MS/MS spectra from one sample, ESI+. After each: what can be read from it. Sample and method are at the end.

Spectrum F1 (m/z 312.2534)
57.071: 17 (C4H9+)
67.055: 15 (C5H7+)
69.071: 11 (C5H9+)
71.086: 15 (C5H11+)
81.071: 22 (C6H9+)
83.086: 9 (C6H11+)
85.102: 13 (C6H13+)
93.070: 8 (C7H9+)
95.086: 17 (C7H11+)
99.081: 10 (C6H11O+)
107.086: 11 (C8H11+)
109.102: 20 (C8H13+)
113.096: 9 (C7H13O+)
121.101: 12 (C9H13+)
123.117: 10 (C9H15+)
133.101: 10 (C10H13+)
135.117: 14 (C10H15+)
147.117: 12 (C11H15+)
151.112: 12 (C10H15O+)
165.128: 32 (C11H17O+)
251.201: 15 (C16H27O2+ (loss of C2H7NO))
268.227: 18 (C16H30NO2+ (loss of C2H4O))
277.216: 100 (C18H29O2+ (loss of H2O + NH3))
278.219: 24
279.232: 9
294.243: 35 (C18H32NO2+ (loss of H2O))
295.227: 52 (C18H31O3+ (loss of NH3))
296.231: 12
Annotation?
The ion is C18H34NO3+. Confidence 1.00. Observed at 4.7 min.

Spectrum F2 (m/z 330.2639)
55.055: 29 (C4H7+)
57.071: 32 (C4H9+)
67.055: 82 (C5H7+)
69.071: 36 (C5H9+)
74.097: 24
80.949: 40
81.070: 100 (C6H9+)
83.086: 68 (C6H11+)
91.055: 24 (C7H7+)
91.888: 45
93.071: 41 (C7H9+)
95.086: 90 (C7H11+)
97.102: 42 (C7H13+)
105.071: 31 (C8H9+)
109.102: 89 (C8H13+)
121.102: 62 (C9H13+)
123.081: 23 (C8H11O+)
123.118: 24 (C9H15+)
125.097: 35 (C8H13O+)
137.097: 24 (C9H13O+)
137.133: 31 (C10H17+)
149.060: 48 (C9H9O2+)
155.107: 23 (C9H15O2+)
235.206: 25 (C16H27O+ (loss of C2H9NO3))
268.264: 70 (C17H34NO+ (loss of CH2O3))
269.267: 23
277.216: 38 (C18H29O2+ (loss of 2 H2O + NH3))
279.233: 54
Which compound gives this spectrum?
The ion is C18H36NO4+. Confidence 1.00. Observed at 4.7 min.

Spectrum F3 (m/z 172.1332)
59.050: 6 (C3H7O+)
67.055: 58 (C5H7+)
71.050: 4 (C4H7O+)
72.081: 8
81.071: 5 (C6H9+ (loss of C3H9NO2))
83.086: 5 (C6H11+ (loss of C3H7NO2))
86.097: 10
90.904: 5
95.086: 10 (C7H11+ (loss of C2H7NO2))
100.113: 100
101.116: 11
109.102: 95 (C8H13+ (loss of CH5NO2))
110.105: 11
111.081: 5 (C7H11O+ (loss of C2H7NO))
113.108: 5
119.086: 6 (C9H11+ (loss of 2 H2O + NH3))
122.020: 7
128.144: 18
130.967: 8
131.930: 7
132.004: 5
137.096: 5 (C9H13O+ (loss of H2O + NH3))
142.147: 16
143.150: 5
148.977: 12
149.940: 10
150.014: 11
155.107: 17 (C9H15O2+ (loss of NH3))
What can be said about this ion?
The ion is C9H18NO2+. Confidence 1.00. Observed at 4.9 min.

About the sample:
Sample origin: Homo sapiens
MS platform: Q Exactive
Study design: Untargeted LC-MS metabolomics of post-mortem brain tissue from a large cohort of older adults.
Material: brain tissue
Title: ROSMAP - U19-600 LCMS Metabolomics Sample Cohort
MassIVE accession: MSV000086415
